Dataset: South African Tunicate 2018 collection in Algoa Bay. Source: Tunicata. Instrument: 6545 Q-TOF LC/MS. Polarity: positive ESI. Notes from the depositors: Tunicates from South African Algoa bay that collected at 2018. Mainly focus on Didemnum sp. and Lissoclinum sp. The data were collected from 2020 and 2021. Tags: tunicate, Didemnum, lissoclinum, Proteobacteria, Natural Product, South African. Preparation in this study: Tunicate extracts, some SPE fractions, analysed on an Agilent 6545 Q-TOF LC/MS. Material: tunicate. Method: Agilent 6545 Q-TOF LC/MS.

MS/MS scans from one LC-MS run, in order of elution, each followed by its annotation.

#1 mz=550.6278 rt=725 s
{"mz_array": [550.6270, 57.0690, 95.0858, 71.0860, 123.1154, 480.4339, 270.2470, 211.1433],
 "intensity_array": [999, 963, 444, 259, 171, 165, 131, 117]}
Ion formula C38H80N+; adduct and structure open. Likely class: Organonitrogen compounds. Confidence 0.98.
Assigned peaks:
550.6270: C38H80N+ precursor
71.0860: C5H11+
57.0690: C4H9+

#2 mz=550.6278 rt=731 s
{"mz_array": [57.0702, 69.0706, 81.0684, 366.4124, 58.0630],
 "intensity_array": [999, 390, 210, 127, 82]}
Ion formula C38H80N+; adduct and structure open. Confidence 0.94.
Assigned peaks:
69.0706: C5H9+
57.0702: C4H9+

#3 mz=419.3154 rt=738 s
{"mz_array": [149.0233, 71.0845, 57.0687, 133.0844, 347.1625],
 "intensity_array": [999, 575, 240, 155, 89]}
Ion formula C26H43O4+; adduct and structure open. Likely class: Benzene and substituted derivatives. Confidence 1.00.
Assigned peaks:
149.0233: C8H5O3+
71.0845: C5H11+
Possible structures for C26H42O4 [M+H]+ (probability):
Diisononyl phthalate, CC(C)CCCCCCOC(=O)c1ccccc1C(=O)OCCCCCCC(C)C: 0.26
Octyl decyl phthalate, CCCCCCCCCCOC(=O)c1ccccc1C(=O)OCCCCCCCC: 0.05
bis(4,5-dimethylheptyl) benzene-1,2-dicarboxylate, CCC(C)C(C)CCCOC(=O)c1ccccc1C(=O)OCCCC(C)C(C)CC: 0.04
Dinonyl phthalate, CCCCCCCCCOC(=O)c1ccccc1C(=O)OCCCCCCCCC: 0.04
none of these: 0.61

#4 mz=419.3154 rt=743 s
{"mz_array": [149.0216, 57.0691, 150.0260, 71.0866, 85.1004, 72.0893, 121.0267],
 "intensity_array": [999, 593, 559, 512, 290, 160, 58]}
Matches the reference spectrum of Diisononyl phthalate. Formula C26H42O4, ion [M+H]+, structure C(CCCCCOC(=O)c1ccccc1C(=O)OCCCCCCC(C)C)C(C)C. Could also be Maxacalcitol (C=C1C(=CC=C2CCCC3(C)C2CCC3C(C)OCCC(C)(C)O)CC(O)CC1O).
Assigned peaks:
85.1004: C6H13+
57.0691: C4H9+

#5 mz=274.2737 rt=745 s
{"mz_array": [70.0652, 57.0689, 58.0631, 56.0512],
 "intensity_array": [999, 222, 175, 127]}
Likely formula C16H35NO2 ([M+H]+, ion C16H36NO2+). Confidence 0.95.
Assigned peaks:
70.0652: C4H8N+
57.0689: C4H9+
Possible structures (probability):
Lauryldiethanolamine, CCCCCCCCCCCCN(CCO)CCO as [M+H]+: 0.32
Ethyl myristate, CCCCCCCCCCCCCC(=O)OCC as [M+NH4]+: 0.20
Octyl octanoate, CCCCCCCCOC(=O)CCCCCCC as [M+NH4]+: 0.04
none of these: 0.44

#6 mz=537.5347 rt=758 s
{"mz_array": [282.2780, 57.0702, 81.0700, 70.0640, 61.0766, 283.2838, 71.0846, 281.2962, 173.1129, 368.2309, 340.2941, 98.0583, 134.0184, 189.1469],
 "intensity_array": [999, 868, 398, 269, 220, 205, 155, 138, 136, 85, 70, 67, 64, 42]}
Likely formula C34H68N2O2 ([M+H]+, ion C34H69N2O2+). Confidence 0.96.
Assigned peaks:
282.2780: C18H36NO+
281.2962: C18H37N2+
81.0700: C6H9+
71.0846: C5H11+
61.0766: C2H9N2+
57.0702: C4H9+
Possible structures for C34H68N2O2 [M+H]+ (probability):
N-[2-(hexadecanoylamino)ethyl]hexadecanamide, CCCCCCCCCCCCCCCC(=O)NCCNC(=O)CCCCCCCCCCCCCCC: 0.46
none of these: 0.54

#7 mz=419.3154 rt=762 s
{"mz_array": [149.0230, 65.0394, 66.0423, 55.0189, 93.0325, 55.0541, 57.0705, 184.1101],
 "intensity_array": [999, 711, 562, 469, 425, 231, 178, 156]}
Ion formula C26H43O4+; adduct and structure open. Likely class: Benzene and substituted derivatives. Confidence 0.97.
Assigned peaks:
149.0230: C8H5O3+
93.0325: C6H5O+
65.0394: C5H5+
57.0705: C4H9+
55.0541: C4H7+

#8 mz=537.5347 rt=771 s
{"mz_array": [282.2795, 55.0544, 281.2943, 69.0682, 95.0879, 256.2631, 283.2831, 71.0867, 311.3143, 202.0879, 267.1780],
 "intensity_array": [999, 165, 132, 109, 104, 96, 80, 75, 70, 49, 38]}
Ion formula C34H69N2O2+; adduct and structure open. Confidence 0.99.
Assigned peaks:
282.2795: C18H36NO+
281.2943: C18H37N2+
256.2631: C16H34NO+
55.0544: C4H7+
Possible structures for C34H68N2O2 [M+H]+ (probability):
N-[2-(hexadecanoylamino)ethyl]hexadecanamide, CCCCCCCCCCCCCCCC(=O)NCCNC(=O)CCCCCCCCCCCCCCC: 0.37
2-hexyl-N-[2-(2-hexyldecanoylamino)ethyl]decanamide, CCCCCCCCC(CCCCCC)C(=O)NCCNC(=O)C(CCCCCC)CCCCCCCC: 0.06
none of these: 0.57

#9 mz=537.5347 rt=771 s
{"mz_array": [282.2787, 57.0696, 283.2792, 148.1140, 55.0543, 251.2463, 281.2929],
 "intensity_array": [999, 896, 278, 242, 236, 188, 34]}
Ion formula C34H69N2O2+; adduct and structure open. Confidence 1.00.
Assigned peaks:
282.2787: C18H36NO+
57.0696: C4H9+
55.0543: C4H7+

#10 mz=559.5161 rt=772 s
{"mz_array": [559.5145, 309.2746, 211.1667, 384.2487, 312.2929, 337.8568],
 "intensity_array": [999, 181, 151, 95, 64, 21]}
Likely formula C34H68N2O2 ([M+Na]+, ion C34H68N2NaO2+). Another ion of the same compound would help confirm this. Confidence 0.93.
Assigned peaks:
559.5145: C34H68N2NaO2+ precursor
309.2746: C18H38NaO2+
211.1667: C11H24NaO2+

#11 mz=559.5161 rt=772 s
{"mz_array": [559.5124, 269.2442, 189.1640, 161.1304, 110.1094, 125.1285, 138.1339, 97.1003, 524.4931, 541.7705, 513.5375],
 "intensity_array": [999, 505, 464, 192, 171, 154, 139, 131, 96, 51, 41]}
Unknown.

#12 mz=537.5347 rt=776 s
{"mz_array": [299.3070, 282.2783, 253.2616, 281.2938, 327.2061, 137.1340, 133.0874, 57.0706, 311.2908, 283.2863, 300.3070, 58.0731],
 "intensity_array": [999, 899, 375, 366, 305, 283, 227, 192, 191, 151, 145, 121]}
Unassigned.

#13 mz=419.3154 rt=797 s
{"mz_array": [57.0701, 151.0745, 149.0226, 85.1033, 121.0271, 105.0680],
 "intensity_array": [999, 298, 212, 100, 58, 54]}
Likely formula C26H42O4 ([M+H]+, ion C26H43O4+). Confidence 0.93.
Assigned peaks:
151.0745: C9H11O2+
149.0226: C8H5O3+
57.0701: C4H9+
Possible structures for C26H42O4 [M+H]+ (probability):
Diisononyl phthalate, CC(C)CCCCCCOC(=O)c1ccccc1C(=O)OCCCCCCC(C)C: 0.25
Bis(3,5,5-trimethylhexyl) phthalate, CC(CCOC(=O)c1ccccc1C(=O)OCCC(C)CC(C)(C)C)CC(C)(C)C: 0.09
CC(C)CCCCCCCCOC(=O)c1ccccc1C(=O)OCCCCC(C)C: 0.09
CC(C)CCCCCCCOC(=O)c1ccccc1C(=O)OCCCCCC(C)C: 0.07
Octyl decyl phthalate, CCCCCCCCCCOC(=O)c1ccccc1C(=O)OCCCCCCCC: 0.05
none of these: 0.45

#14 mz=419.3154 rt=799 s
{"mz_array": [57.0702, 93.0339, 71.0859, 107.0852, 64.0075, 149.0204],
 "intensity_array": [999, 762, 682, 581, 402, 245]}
Likely formula C26H42O4 ([M+H]+, ion C26H43O4+). Likely class: Benzene and substituted derivatives. Confidence 0.90.
Assigned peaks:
107.0852: C8H11+
93.0339: C6H5O+
71.0859: C5H11+
57.0702: C4H9+
Possible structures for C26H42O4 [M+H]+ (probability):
Bis(3,5,5-trimethylhexyl) phthalate, CC(CCOC(=O)c1ccccc1C(=O)OCCC(C)CC(C)(C)C)CC(C)(C)C: 0.13
Diisononyl phthalate, CC(C)CCCCCCOC(=O)c1ccccc1C(=O)OCCCCCCC(C)C: 0.12
CC(C)CCCCCCCOC(=O)c1ccccc1C(=O)OCCCCCC(C)C: 0.04
none of these: 0.71

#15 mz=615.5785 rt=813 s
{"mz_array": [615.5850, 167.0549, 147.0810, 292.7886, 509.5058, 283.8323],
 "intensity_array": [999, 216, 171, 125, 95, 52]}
No annotation.

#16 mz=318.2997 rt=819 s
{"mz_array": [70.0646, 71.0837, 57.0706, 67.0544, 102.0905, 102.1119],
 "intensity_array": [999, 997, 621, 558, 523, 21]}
Ion formula C18H40NO3+; adduct and structure open. Confidence 0.94.
Assigned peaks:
67.0544: C5H7+
57.0706: C4H9+

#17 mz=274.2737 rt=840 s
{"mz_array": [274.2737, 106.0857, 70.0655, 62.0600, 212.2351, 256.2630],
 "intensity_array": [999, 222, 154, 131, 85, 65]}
Likely formula C16H35NO2 ([M+H]+, ion C16H36NO2+). Confidence 0.85.
Assigned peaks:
274.2737: C16H36NO2+ precursor
256.2630: C16H34NO+ (H2O lost)
106.0857: C4H12NO2+
70.0655: C4H8N+
62.0600: C2H8NO+
Possible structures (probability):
Lauryldiethanolamine, CCCCCCCCCCCCN(CCO)CCO as [M+H]+: 0.26
Palmitic acid, CCCCCCCCCCCCCCCC(=O)O as [M+NH4]+: 0.06
none of these: 0.68

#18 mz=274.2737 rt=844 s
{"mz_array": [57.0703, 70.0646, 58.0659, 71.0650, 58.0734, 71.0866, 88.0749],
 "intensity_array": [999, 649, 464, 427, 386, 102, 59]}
Ion formula C16H36NO2+; adduct and structure open. Confidence 0.99.
Assigned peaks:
88.0749: C4H10NO+
70.0646: C4H8N+
58.0659: C3H8N+
57.0703: C4H9+
Possible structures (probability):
Lauryldiethanolamine, CCCCCCCCCCCCN(CCO)CCO as [M+H]+: 0.15
2-[2-ethyldecyl(2-hydroxyethyl)amino]ethanol, CCCCCCCCC(CC)CN(CCO)CCO as [M+H]+: 0.05
Palmitic acid, CCCCCCCCCCCCCCCC(=O)O as [M+NH4]+: 0.04
none of these: 0.76

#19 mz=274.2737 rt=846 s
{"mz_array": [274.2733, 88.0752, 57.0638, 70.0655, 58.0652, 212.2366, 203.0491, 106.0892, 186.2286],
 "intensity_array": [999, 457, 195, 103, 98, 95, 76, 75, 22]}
Ion formula C16H36NO2+; adduct and structure open. Confidence 1.00.
Assigned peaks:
274.2733: C16H36NO2+ precursor
212.2366: C14H30N+ (C2H6O2 lost)
88.0752: C4H10NO+
70.0655: C4H8N+
58.0652: C3H8N+
Possible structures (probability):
Palmitic acid, CCCCCCCCCCCCCCCC(=O)O as [M+NH4]+: 0.30
Lauryldiethanolamine, CCCCCCCCCCCCN(CCO)CCO as [M+H]+: 0.17
none of these: 0.53

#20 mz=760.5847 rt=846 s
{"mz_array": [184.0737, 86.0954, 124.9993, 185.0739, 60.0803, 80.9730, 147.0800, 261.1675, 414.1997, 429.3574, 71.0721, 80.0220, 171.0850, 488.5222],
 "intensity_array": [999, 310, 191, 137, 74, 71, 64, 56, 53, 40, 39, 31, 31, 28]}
Level 3: PC 34:1 | C42H82NO8P | [M+H]+.
Assigned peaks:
429.3574: C25H49O5+
184.0737: C5H15NO4P+
147.0800: C10H11O+
124.9993: C2H6O4P+
86.0954: C5H12N+
80.9730: H2O3P+
60.0803: C3H10N+

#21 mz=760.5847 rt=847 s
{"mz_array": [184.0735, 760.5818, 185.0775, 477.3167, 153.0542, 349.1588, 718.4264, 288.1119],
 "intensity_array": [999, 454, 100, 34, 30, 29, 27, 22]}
Level 3: PC 34:1 | C42H82NO8P | [M+H]+.
Assigned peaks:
760.5818: C42H83NO8P+ precursor
184.0735: C5H15NO4P+

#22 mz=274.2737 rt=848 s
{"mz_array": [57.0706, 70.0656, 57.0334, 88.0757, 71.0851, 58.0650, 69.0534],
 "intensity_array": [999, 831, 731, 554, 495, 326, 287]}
Ion formula C16H36NO2+; adduct and structure open. Confidence 0.99.
Assigned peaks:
71.0851: C5H11+
57.0706: C4H9+
57.0334: C3H5O+

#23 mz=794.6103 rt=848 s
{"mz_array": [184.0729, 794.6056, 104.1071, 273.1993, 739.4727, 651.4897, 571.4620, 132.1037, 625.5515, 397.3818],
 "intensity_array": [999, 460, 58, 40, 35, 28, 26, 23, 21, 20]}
ether phosphatidylcholine; PC O-38:5; C46H84NO7P; [M+H]+.
Assigned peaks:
794.6056: C46H85NO7P+ precursor
184.0729: C5H15NO4P+
104.1071: C5H14NO+

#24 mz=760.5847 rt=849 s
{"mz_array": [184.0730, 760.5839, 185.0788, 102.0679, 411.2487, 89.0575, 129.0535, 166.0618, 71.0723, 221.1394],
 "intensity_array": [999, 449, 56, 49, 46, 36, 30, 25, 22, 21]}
phosphatidylcholine; PC 34:1; C42H82NO8P; [M+H]+. Sum composition; the individual chains are not resolved.
Assigned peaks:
760.5839: C42H83NO8P+ precursor
411.2487: C19H40O7P+
184.0730: C5H15NO4P+

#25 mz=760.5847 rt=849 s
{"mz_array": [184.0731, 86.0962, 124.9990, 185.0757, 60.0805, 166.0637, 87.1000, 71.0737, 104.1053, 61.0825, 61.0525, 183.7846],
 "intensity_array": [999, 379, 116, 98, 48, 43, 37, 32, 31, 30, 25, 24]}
Level 3: PC 34:1 | C42H82NO8P | [M+H]+. Sum composition; the individual chains are not resolved.
Assigned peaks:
184.0731: C5H15NO4P+
124.9990: C2H6O4P+
86.0962: C5H12N+
60.0805: C3H10N+

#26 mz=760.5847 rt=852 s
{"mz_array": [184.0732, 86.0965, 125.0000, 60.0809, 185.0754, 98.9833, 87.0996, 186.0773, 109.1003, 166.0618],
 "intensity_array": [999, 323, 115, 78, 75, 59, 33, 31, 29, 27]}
Lipid: PC 34:1 (C42H82NO8P, [M+H]+). Only the total of carbons and double bonds is known.
Assigned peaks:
184.0732: C5H15NO4P+
125.0000: C2H6O4P+
98.9833: H4O4P+
86.0965: C5H12N+
60.0809: C3H10N+

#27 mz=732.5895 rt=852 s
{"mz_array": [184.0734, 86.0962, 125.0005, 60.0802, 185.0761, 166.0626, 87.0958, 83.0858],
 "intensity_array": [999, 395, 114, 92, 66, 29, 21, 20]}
Lipid: PC O-33:1 (C41H82NO7P, [M+H]+). Only the total of carbons and double bonds is known.
Assigned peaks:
184.0734: C5H15NO4P+
125.0005: C2H6O4P+
86.0962: C5H12N+
60.0802: C3H10N+

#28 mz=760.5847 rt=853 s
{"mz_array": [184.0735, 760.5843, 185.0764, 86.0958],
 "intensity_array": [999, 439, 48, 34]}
Fragments are those of a phosphatidylcholine. Mass fits PC 34:1, C42H82NO8P, as [M+H]+.
Assigned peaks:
760.5843: C42H83NO8P+ precursor
184.0735: C5H15NO4P+

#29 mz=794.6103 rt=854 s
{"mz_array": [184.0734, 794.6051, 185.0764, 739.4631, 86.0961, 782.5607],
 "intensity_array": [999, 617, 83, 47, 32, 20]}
Level 3: PC O-38:5 | C46H84NO7P | [M+H]+. Only the total of carbons and double bonds is known.
Assigned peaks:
794.6051: C46H85NO7P+ precursor
184.0734: C5H15NO4P+

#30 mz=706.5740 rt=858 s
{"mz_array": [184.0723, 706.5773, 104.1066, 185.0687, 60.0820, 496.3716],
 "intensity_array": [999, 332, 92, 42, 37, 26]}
Lipid: PC O-31:0 (C39H80NO7P, [M+H]+). Sum composition; the individual chains are not resolved.
Assigned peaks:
706.5773: C39H81NO7P+ precursor
184.0723: C5H15NO4P+
104.1066: C5H14NO+

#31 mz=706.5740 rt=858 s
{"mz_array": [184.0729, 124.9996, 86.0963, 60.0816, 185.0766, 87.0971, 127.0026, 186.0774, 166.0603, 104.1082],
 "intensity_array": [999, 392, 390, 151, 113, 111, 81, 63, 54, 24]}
Level 3: PC O-31:0 | C39H80NO7P | [M+H]+.
Assigned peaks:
184.0729: C5H15NO4P+
124.9996: C2H6O4P+
86.0963: C5H12N+
60.0816: C3H10N+

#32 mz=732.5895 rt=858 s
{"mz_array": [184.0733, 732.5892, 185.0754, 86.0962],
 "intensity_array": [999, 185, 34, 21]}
Likely formula C41H82NO7P ([M+H]+, ion C41H83NO7P+). Likely class: Glycerophospholipids. Confidence 0.99.
Assigned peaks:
732.5892: C41H83NO7P+ precursor
184.0733: C5H15NO4P+

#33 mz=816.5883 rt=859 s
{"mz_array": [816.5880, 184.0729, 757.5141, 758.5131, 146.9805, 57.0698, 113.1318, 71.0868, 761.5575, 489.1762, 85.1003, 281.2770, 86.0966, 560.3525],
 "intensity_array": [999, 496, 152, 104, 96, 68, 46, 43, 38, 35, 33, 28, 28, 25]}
Ion formula C46H84NNaO7P+; adduct and structure open. Likely class: Glycerophospholipids. Another ion of the same compound would help confirm this. Confidence 0.97.
Assigned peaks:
816.5880: C46H84NNaO7P+ precursor
758.5131: C42H74NNaO7P+ (C4H10 lost)
757.5141: C43H75NaO7P+ (C3H9N lost)
113.1318: C8H17+
86.0966: C5H12N+
85.1003: C6H13+
57.0698: C4H9+
